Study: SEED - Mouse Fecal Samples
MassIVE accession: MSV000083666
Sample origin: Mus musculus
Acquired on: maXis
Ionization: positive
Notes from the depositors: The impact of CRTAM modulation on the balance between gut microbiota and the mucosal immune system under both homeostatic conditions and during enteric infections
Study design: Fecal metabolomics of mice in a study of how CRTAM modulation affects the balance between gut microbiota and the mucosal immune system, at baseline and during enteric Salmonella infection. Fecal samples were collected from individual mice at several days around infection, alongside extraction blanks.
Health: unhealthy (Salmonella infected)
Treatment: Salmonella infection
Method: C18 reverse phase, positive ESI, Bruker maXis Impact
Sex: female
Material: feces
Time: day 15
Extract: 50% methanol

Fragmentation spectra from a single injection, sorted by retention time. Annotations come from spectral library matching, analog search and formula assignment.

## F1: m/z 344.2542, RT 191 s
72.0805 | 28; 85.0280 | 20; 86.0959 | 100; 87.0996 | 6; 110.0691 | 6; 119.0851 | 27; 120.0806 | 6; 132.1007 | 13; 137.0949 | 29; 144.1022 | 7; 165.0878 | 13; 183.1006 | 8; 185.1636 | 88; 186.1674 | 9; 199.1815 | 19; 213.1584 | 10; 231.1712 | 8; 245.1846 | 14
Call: C17H34N3O4+; most likely C17H33N3O4 as [M+H]+. No structure assigned. Confidence 0.99.
Peak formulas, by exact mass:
- m/z 72.0805 C4H10N+
- m/z 85.0280 C4H5O2+
- m/z 86.0959 C5H12N+
- m/z 119.0851 C9H11+
- m/z 120.0806 C8H10N+
- m/z 132.1007 C6H14NO2+
- m/z 137.0949 C9H13O+
- m/z 144.1022 C7H14NO2+
- m/z 183.1006 C10H15O3+
- m/z 185.1636 C10H21N2O+
- m/z 213.1584 C11H21N2O2+
- m/z 245.1846 C12H25N2O3+ loss of C5H9NO

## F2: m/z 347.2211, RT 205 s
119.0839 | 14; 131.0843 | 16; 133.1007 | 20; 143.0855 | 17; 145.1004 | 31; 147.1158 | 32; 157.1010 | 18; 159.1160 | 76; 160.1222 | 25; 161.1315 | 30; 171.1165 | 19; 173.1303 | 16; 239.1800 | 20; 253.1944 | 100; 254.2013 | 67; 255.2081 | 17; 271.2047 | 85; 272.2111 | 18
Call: Composition C21H31O4+; not identified further. Class: Steroids and steroid derivatives. Confidence 0.99.
Peak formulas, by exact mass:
- m/z 131.0843 C10H11+
- m/z 133.1007 C10H13+
- m/z 143.0855 C11H11+
- m/z 145.1004 C11H13+
- m/z 147.1158 C11H15+
- m/z 157.1010 C12H13+
- m/z 159.1160 C12H15+
- m/z 161.1315 C12H17+
- m/z 171.1165 C13H15+
- m/z 253.1944 C19H25+ loss of C2H6O4
- m/z 254.2013 C19H26+•
- m/z 271.2047 C19H27O+ loss of C2H4O3
- m/z 272.2111 C19H28O+•

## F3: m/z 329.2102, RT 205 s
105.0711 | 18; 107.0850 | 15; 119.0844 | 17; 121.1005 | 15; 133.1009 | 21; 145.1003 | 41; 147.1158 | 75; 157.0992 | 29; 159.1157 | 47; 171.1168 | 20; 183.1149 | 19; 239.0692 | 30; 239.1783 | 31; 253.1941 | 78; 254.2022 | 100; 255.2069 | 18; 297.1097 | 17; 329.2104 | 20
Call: Composition C21H29O3+; not identified further. Class: Steroids and steroid derivatives. Confidence 1.00.
Peak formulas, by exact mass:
- m/z 107.0850 C8H11+
- m/z 119.0844 C9H11+
- m/z 121.1005 C9H13+
- m/z 133.1009 C10H13+
- m/z 145.1003 C11H13+
- m/z 147.1158 C11H15+
- m/z 159.1157 C12H15+
- m/z 171.1168 C13H15+
- m/z 239.1783 C18H23+ loss of C3H6O3
- m/z 253.1941 C19H25+ loss of C2H4O3
- m/z 254.2022 C19H26+•
- m/z 329.2104 precursor

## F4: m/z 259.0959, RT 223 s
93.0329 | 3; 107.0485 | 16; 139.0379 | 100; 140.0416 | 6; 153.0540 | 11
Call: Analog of Afzelechin (Oc1ccc(C2Oc3cc(O)cc(O)c3CC2O)cc1); mass difference -15.9949, -O. Formula C15H14O4, [M+H]+. Treat the relationship as a lead only.
Peak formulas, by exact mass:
- m/z 93.0329 C6H5O+
- m/z 107.0485 C7H7O+
- m/z 139.0379 C7H7O3+
- m/z 153.0540 C8H9O3+

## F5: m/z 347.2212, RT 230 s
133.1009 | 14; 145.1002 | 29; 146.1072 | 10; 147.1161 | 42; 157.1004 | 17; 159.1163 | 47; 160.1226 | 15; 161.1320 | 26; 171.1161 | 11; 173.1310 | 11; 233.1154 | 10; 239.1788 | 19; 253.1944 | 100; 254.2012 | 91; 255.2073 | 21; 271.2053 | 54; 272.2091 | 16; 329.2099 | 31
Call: Composition C21H31O4+; not identified further. Class: Steroids and steroid derivatives. Confidence 0.99.
Peak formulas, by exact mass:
- m/z 133.1009 C10H13+
- m/z 145.1002 C11H13+
- m/z 147.1161 C11H15+
- m/z 157.1004 C12H13+
- m/z 159.1163 C12H15+
- m/z 161.1320 C12H17+
- m/z 171.1161 C13H15+
- m/z 173.1310 C13H17+
- m/z 233.1154 C14H17O3+
- m/z 239.1788 C18H23+
- m/z 253.1944 C19H25+ loss of C2H6O4
- m/z 254.2012 C19H26+•
- m/z 271.2053 C19H27O+ loss of C2H4O3
- m/z 329.2099 C21H29O3+ loss of H2O

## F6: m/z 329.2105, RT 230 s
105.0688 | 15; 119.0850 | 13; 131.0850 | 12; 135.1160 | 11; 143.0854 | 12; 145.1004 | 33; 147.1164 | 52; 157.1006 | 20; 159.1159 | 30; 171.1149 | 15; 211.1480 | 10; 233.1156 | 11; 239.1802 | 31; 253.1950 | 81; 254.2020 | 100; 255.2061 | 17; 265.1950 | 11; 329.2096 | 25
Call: Composition C21H29O3+; not identified further. Class: Steroids and steroid derivatives. Confidence 1.00.
Peak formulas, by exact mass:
- m/z 105.0688 C8H9+
- m/z 119.0850 C9H11+
- m/z 131.0850 C10H11+
- m/z 135.1160 C10H15+
- m/z 143.0854 C11H11+
- m/z 145.1004 C11H13+
- m/z 147.1164 C11H15+
- m/z 157.1006 C12H13+
- m/z 159.1159 C12H15+
- m/z 211.1480 C16H19+
- m/z 233.1156 C14H17O3+ loss of C7H12
- m/z 253.1950 C19H25+ loss of C2H4O3
- m/z 254.2020 C19H26+•
- m/z 265.1950 C20H25+ loss of CH2O2 + H2O
- m/z 329.2096 precursor

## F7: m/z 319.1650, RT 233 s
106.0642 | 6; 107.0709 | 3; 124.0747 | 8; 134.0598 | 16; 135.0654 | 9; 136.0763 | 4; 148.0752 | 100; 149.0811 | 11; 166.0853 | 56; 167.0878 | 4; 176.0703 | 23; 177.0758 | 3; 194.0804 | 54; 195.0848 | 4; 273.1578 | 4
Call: C17H23N2O4+; most likely C17H22N2O4 as [M+H]+. No structure assigned. Confidence 0.88.
Peak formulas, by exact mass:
- m/z 106.0642 C7H8N+
- m/z 124.0747 C7H10NO+
- m/z 134.0598 C8H8NO+
- m/z 135.0654 C5H11O4+
- m/z 148.0752 C9H10NO+
- m/z 166.0853 C9H12NO2+
- m/z 176.0703 C10H10NO2+
- m/z 194.0804 C10H12NO3+
- m/z 273.1578 C16H21N2O2+ loss of CH2O2

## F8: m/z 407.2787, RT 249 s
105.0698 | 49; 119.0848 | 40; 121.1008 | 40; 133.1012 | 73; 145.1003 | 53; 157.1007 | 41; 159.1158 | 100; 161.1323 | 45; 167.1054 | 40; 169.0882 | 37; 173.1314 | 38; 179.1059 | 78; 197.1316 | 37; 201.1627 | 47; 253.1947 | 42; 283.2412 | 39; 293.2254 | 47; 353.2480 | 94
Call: C24H39O5+; most likely C24H38O5 as [M+H]+. No structure assigned. Class: Steroids and steroid derivatives. Confidence 0.96.
Peak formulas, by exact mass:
- m/z 105.0698 C8H9+
- m/z 119.0848 C9H11+
- m/z 121.1008 C9H13+
- m/z 133.1012 C10H13+
- m/z 145.1003 C11H13+
- m/z 157.1007 C12H13+
- m/z 159.1158 C12H15+
- m/z 161.1323 C12H17+
- m/z 167.1054 C10H15O2+
- m/z 173.1314 C13H17+
- m/z 179.1059 C11H15O2+
- m/z 197.1316 C15H17+
- m/z 201.1627 C15H21+
- m/z 283.2412 C21H31+
- m/z 293.2254 C22H29+

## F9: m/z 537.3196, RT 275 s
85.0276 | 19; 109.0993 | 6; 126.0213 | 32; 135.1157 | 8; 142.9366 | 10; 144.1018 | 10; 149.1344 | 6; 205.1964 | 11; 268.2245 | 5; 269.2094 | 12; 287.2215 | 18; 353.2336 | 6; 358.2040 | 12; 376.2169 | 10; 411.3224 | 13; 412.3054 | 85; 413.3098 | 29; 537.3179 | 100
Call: C25H49N2O8S+; most likely C25H48N2O8S as [M+H]+. No structure assigned. Class: Fatty Acyls. Confidence 0.92.
Peak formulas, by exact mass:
- m/z 85.0276 C4H5O2+
- m/z 126.0213 C2H8NO3S+
- m/z 135.1157 C10H15+
- m/z 144.1018 C7H14NO2+
- m/z 269.2094 C16H29O3+
- m/z 287.2215 C16H31O4+
- m/z 353.2336 C17H37O5S+
- m/z 358.2040 C18H32NO4S+
- m/z 412.3054 C23H42NO5+
- m/z 537.3179 precursor
Structure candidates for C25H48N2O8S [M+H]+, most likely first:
- C[N+](C)(C)CC(CC(=O)[O-])OC(=O)CCCCCCCCCCCCCCC(=O)NCCS(=O)(=O)O (in silico): 22%
- something else: 78%

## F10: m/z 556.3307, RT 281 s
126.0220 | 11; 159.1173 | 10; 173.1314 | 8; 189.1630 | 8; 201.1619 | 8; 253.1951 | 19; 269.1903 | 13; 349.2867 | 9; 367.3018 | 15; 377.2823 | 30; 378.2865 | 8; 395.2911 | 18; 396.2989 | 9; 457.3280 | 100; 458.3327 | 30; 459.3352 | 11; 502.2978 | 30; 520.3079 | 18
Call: Composition C29H50NO7S+; not identified further. Class: Steroids and steroid derivatives. Confidence 0.94.
Peak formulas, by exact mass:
- m/z 126.0220 C2H8NO3S+
- m/z 173.1314 C13H17+
- m/z 189.1630 C14H21+
- m/z 201.1619 C15H21+
- m/z 253.1951 C19H25+
- m/z 349.2867 C26H37+
- m/z 367.3018 C23H43OS+
- m/z 377.2823 C27H37O+
- m/z 395.2911 C27H39O2+
- m/z 457.3280 C29H45O4+ loss of H5NO3S
- m/z 502.2978 C29H44NO4S+ loss of 3 H2O
- m/z 520.3079 C29H46NO5S+ loss of 2 H2O

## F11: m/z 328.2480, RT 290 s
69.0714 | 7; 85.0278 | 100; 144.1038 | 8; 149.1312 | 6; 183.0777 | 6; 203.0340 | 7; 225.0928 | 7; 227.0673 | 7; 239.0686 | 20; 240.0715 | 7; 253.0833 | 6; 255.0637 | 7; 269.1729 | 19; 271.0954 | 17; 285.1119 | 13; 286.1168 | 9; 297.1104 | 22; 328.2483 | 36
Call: Composition C18H34NO4+; not identified further. Confidence 0.93.
Peak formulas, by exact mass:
- m/z 85.0278 C4H5O2+
- m/z 149.1312 C11H17+
- m/z 269.1729 C15H25O4+ loss of C3H9N
- m/z 328.2483 precursor

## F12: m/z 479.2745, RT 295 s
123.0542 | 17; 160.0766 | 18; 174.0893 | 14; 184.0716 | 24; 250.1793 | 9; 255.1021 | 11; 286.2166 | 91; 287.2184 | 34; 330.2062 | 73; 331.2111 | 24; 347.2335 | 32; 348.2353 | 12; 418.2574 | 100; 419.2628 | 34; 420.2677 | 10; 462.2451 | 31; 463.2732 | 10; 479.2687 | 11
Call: Composition C25H39N2O7+; not identified further. Confidence 0.92.
Peak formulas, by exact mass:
- m/z 123.0542 C6H7N2O+
- m/z 184.0716 C9H12O4+•
- m/z 250.1793 C15H24NO2+
- m/z 255.1021 C19H13N+•
- m/z 286.2166 C19H28NO+
- m/z 330.2062 C20H28NO3+
- m/z 418.2574 C24H36NO5+ loss of CH3NO2
- m/z 462.2451 C25H36NO7+ loss of NH3
- m/z 479.2687 precursor

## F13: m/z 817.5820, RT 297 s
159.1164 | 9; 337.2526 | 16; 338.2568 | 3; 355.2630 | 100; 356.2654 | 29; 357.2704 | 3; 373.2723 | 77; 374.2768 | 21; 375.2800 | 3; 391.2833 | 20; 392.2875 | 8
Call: Composition C48H81O10+; not identified further. Class: Steroids and steroid derivatives. Confidence 1.00.
Peak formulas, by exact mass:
- m/z 159.1164 C12H15+
- m/z 337.2526 C24H33O+
- m/z 355.2630 C24H35O2+
- m/z 373.2723 C24H37O3+
- m/z 391.2833 C24H39O4+
Structure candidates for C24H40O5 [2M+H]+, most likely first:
- cholic acid, CC(CCC(=O)O)C1CCC2C3C(O)CC4CC(O)CCC4(C)C3CC(O)C12C: 30%
- something else: 70%

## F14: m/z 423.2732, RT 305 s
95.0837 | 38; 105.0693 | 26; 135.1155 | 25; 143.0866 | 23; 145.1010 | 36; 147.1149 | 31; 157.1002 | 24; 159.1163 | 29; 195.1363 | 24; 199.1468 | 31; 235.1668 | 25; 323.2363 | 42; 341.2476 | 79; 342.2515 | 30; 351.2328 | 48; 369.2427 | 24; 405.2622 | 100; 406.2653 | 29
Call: C24H39O6+; most likely C24H38O6 as [M+H]+. No structure assigned. Confidence 0.93.
Peak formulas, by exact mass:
- m/z 105.0693 C8H9+
- m/z 135.1155 C10H15+
- m/z 145.1010 C11H13+
- m/z 157.1002 C12H13+
- m/z 159.1163 C12H15+
- m/z 195.1363 C12H19O2+
- m/z 199.1468 C15H19+
- m/z 323.2363 C23H31O+
- m/z 341.2476 C23H33O2+ loss of CH6O4
- m/z 405.2622 C24H37O5+ loss of H2O

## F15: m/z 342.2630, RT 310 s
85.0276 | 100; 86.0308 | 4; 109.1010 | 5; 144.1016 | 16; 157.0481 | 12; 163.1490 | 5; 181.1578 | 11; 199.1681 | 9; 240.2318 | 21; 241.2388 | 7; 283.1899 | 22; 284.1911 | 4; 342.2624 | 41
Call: [M+H]+ of CAR 12:1, C19H35NO4 (rule-based lipid annotation). The chain is known only by its carbons and double bonds.
Peak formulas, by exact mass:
- m/z 85.0276 C4H5O2+
- m/z 109.1010 C8H13+
- m/z 144.1016 C7H14NO2+
- m/z 157.0481 C7H9O4+
- m/z 181.1578 C12H21O+
- m/z 199.1681 C12H23O2+
- m/z 240.2318 C15H30NO+
- m/z 283.1899 C16H27O4+ loss of C3H9N
- m/z 342.2624 precursor

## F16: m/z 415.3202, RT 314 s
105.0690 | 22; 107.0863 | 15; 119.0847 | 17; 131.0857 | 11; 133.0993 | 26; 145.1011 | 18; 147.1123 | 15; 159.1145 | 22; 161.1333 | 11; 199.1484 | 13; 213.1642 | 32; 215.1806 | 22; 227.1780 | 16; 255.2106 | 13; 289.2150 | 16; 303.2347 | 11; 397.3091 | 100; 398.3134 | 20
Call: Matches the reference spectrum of trihydroxycholestanoic acid. Formula C27H46O5, ion [M+H-2H2O]+, structure C12C(O)CC3CC(O)CCC3(C)C1CC(O)C1(C)C(C(C)CCCC(C)C(=O)O)CCC21. Belongs to Lipids and lipid-like molecules > Steroids and steroid derivatives.
Peak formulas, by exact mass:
- m/z 105.0690 C8H9+
- m/z 119.0847 C9H11+
- m/z 131.0857 C10H11+
- m/z 145.1011 C11H13+
- m/z 227.1780 C17H23+
- m/z 255.2106 C19H27+
- m/z 289.2150 C19H29O2+
- m/z 397.3091 C27H41O2+ loss of H2O

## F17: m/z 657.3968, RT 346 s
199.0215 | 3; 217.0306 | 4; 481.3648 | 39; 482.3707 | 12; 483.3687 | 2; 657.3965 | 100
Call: C36H58NaO9+; most likely C36H58O9 as [M+Na]+. No structure assigned. Confidence 0.97.
Peak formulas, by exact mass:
- m/z 217.0306 C6H10NaO7+
- m/z 657.3965 precursor

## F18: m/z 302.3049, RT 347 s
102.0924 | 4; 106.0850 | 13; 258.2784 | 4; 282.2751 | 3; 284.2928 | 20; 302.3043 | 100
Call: Composition C18H40NO2+; not identified further. Confidence 1.00.
Peak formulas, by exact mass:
- m/z 258.2784 C16H36NO+ loss of C2H4O
- m/z 284.2928 C18H38NO+ loss of H2O
- m/z 302.3043 precursor

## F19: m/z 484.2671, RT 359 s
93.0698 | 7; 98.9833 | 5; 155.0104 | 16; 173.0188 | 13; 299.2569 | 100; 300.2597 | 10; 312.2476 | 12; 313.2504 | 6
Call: Composition C21H43NO9P+; not identified further. Class: Glycerophospholipids. Confidence 1.00.
Peak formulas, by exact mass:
- m/z 93.0698 C7H9+
- m/z 98.9833 H4O4P+
- m/z 155.0104 C3H8O5P+
- m/z 299.2569 C18H35O3+

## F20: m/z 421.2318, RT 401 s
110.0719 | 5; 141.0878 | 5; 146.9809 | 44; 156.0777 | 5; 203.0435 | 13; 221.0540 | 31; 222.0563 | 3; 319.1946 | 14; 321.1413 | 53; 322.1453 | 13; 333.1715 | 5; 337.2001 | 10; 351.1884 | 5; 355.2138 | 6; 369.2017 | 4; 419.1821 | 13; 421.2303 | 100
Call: Tentative: Tri(butoxyethyl)phosphate (C18H39O7P, [M+Na]+), CCCCOCCOP(=O)(OCCOCCCC)OCCOCCCC, or a close isomer. Compound class: Organic acids and derivatives / Organic phosphoric acids and derivatives.
Peak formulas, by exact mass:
- m/z 141.0878 C6H14NaO2+
- m/z 146.9809 C2H5NaO4P+
- m/z 203.0435 C6H13NaO4P+
- m/z 221.0540 C6H15NaO5P+
- m/z 321.1413 C12H27NaO6P+
- m/z 421.2303 precursor

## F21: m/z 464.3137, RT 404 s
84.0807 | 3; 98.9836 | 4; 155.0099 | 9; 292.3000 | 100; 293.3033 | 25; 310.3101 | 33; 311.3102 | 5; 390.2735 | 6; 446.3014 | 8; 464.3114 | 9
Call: C23H47NO6P+; most likely C23H46NO6P as [M+H]+. No structure assigned. Class: Glycerophospholipids. Confidence 0.99.
Peak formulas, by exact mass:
- m/z 155.0099 C3H8O5P+
- m/z 292.3000 C20H38N+
- m/z 310.3101 C20H40NO+
- m/z 390.2735 C20H41NO4P+ loss of C3H6O2
- m/z 446.3014 C23H45NO5P+ loss of H2O
- m/z 464.3114 precursor
Structure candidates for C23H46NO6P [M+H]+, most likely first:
- CCCCCC=CCC=CCCCCCCCCNCCOP(=O)(O)OCC(O)CO (in silico): 14%
- something else: 86%

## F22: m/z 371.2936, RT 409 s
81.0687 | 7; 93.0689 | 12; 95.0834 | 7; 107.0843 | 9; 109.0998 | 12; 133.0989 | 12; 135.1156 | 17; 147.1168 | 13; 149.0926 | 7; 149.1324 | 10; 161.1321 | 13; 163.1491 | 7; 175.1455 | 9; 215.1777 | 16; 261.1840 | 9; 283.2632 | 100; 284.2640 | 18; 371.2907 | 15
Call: Composition C25H39O2+; not identified further. Confidence 0.98.
Peak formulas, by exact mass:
- m/z 81.0687 C6H9+
- m/z 93.0689 C7H9+
- m/z 107.0843 C8H11+
- m/z 109.0998 C8H13+
- m/z 135.1156 C10H15+
- m/z 147.1168 C11H15+
- m/z 149.1324 C11H17+
- m/z 161.1321 C12H17+
- m/z 215.1777 C16H23+
- m/z 261.1840 C17H25O2+
- m/z 283.2632 C18H35O2+ loss of C7H4
- m/z 371.2907 precursor

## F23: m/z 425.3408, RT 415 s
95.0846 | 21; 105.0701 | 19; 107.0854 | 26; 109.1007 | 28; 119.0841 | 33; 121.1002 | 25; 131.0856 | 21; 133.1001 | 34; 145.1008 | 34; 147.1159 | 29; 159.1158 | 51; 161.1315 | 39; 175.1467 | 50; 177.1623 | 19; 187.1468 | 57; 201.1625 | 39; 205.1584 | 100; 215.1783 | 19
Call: Composition C29H45O2+; not identified further. Confidence 1.00.
Peak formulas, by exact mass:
- m/z 95.0846 C7H11+
- m/z 105.0701 C8H9+
- m/z 107.0854 C8H11+
- m/z 109.1007 C8H13+
- m/z 119.0841 C9H11+
- m/z 121.1002 C9H13+
- m/z 131.0856 C10H11+
- m/z 133.1001 C10H13+
- m/z 145.1008 C11H13+
- m/z 147.1159 C11H15+
- m/z 159.1158 C12H15+
- m/z 161.1315 C12H17+
- m/z 175.1467 C13H19+
- m/z 177.1623 C13H21+
- m/z 187.1468 C14H19+
- m/z 201.1625 C15H21+
- m/z 205.1584 C14H21O+
- m/z 215.1783 C16H23+

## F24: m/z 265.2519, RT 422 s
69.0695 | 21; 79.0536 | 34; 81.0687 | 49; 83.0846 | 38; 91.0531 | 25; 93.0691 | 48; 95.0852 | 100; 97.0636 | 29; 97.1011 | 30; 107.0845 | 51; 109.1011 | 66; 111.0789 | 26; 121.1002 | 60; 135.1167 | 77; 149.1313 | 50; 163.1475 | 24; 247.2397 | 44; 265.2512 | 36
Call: Composition C18H33O+; not identified further. Confidence 1.00.
Peak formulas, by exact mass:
- m/z 69.0695 C5H9+
- m/z 79.0536 C6H7+
- m/z 81.0687 C6H9+
- m/z 83.0846 C6H11+
- m/z 91.0531 C7H7+
- m/z 93.0691 C7H9+
- m/z 95.0852 C7H11+
- m/z 97.0636 C6H9O+
- m/z 97.1011 C7H13+
- m/z 107.0845 C8H11+
- m/z 109.1011 C8H13+
- m/z 121.1002 C9H13+
- m/z 135.1167 C10H15+
- m/z 149.1313 C11H17+
- m/z 163.1475 C12H19+
- m/z 265.2512 precursor

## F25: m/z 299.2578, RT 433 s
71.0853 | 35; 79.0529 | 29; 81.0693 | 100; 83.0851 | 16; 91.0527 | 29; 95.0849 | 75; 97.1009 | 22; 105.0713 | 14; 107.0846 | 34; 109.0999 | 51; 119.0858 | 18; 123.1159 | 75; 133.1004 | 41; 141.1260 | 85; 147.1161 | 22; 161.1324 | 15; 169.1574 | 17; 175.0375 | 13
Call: C18H35O3+; most likely C18H34O3 as [M+H]+. No structure assigned. Class: Fatty Acyls. Confidence 0.98.
Peak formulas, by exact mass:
- m/z 71.0853 C5H11+
- m/z 81.0693 C6H9+
- m/z 83.0851 C6H11+
- m/z 95.0849 C7H11+
- m/z 97.1009 C7H13+
- m/z 107.0846 C8H11+
- m/z 109.0999 C8H13+
- m/z 119.0858 C9H11+
- m/z 123.1159 C9H15+
- m/z 133.1004 C10H13+
- m/z 141.1260 C9H17O+
- m/z 147.1161 C11H15+
- m/z 161.1324 C12H17+
- m/z 169.1574 C11H21O+
Structure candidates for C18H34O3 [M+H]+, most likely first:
- 10-Oxooctadecanoic acid, CCCCCCCCC(=O)CCCCCCCCC(=O)O: 61%
- something else: 39%

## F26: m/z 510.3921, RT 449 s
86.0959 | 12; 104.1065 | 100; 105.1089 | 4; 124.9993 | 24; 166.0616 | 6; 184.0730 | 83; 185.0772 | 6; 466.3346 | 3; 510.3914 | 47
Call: LPC O-18:0, C26H56NO6P, [M+H]+ (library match). (ether lysophosphatidylcholine).
Peak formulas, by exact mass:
- m/z 86.0959 C5H12N+
- m/z 104.1065 C5H14NO+
- m/z 124.9993 C2H6O4P+
- m/z 166.0616 C5H13NO3P+
- m/z 184.0730 C5H15NO4P+
- m/z 510.3914 precursor

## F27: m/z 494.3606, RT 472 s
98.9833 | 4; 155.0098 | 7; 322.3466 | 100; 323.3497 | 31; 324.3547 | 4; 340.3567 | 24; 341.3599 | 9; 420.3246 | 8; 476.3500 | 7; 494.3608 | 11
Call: Lipid LPE O-20:1 (C25H52NO6P, [M+H]+), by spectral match. (ether lysophosphatidylethanolamine).
Peak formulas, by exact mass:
- m/z 155.0098 C3H8O5P+
- m/z 322.3466 C22H44N+
- m/z 340.3567 C22H46NO+
- m/z 476.3500 C25H51NO5P+ loss of H2O
- m/z 494.3608 precursor

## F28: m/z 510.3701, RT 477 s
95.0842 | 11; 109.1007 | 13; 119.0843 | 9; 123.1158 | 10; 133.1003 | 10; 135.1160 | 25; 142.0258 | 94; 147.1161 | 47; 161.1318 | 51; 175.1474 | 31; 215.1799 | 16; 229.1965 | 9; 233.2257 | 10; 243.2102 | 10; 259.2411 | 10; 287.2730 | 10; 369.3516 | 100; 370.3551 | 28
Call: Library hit: CC(C)CCCC(C)C1CCC2C3CC=C4CC(OP(=O)(O)OCCN)CCC4(C)C3CCC12C; C29H52NO4P; [M+H]+.
Peak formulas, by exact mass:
- m/z 95.0842 C7H11+
- m/z 109.1007 C8H13+
- m/z 119.0843 C9H11+
- m/z 123.1158 C9H15+
- m/z 133.1003 C10H13+
- m/z 135.1160 C10H15+
- m/z 142.0258 C2H9NO4P+
- m/z 147.1161 C11H15+
- m/z 161.1318 C12H17+
- m/z 175.1474 C13H19+
- m/z 233.2257 C17H29+
- m/z 243.2102 C18H27+
- m/z 259.2411 C19H31+
- m/z 287.2730 C21H35+
- m/z 369.3516 C27H45+ (piece *C1CCC2(C)C(=CCC3C2CCC2(C)C(C(C)CCCC(C)C)CCC32)C1)

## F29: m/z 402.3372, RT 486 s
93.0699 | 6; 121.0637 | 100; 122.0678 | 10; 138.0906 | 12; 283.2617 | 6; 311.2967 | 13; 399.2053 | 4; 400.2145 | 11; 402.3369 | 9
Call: C26H44NO2+; most likely C26H43NO2 as [M+H]+. No structure assigned. Class: Phenols. Confidence 0.90.
Peak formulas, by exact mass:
- m/z 93.0699 C7H9+
- m/z 121.0637 C8H9O+
- m/z 138.0906 C8H12NO+
- m/z 283.2617 C18H35O2+
- m/z 402.3369 precursor
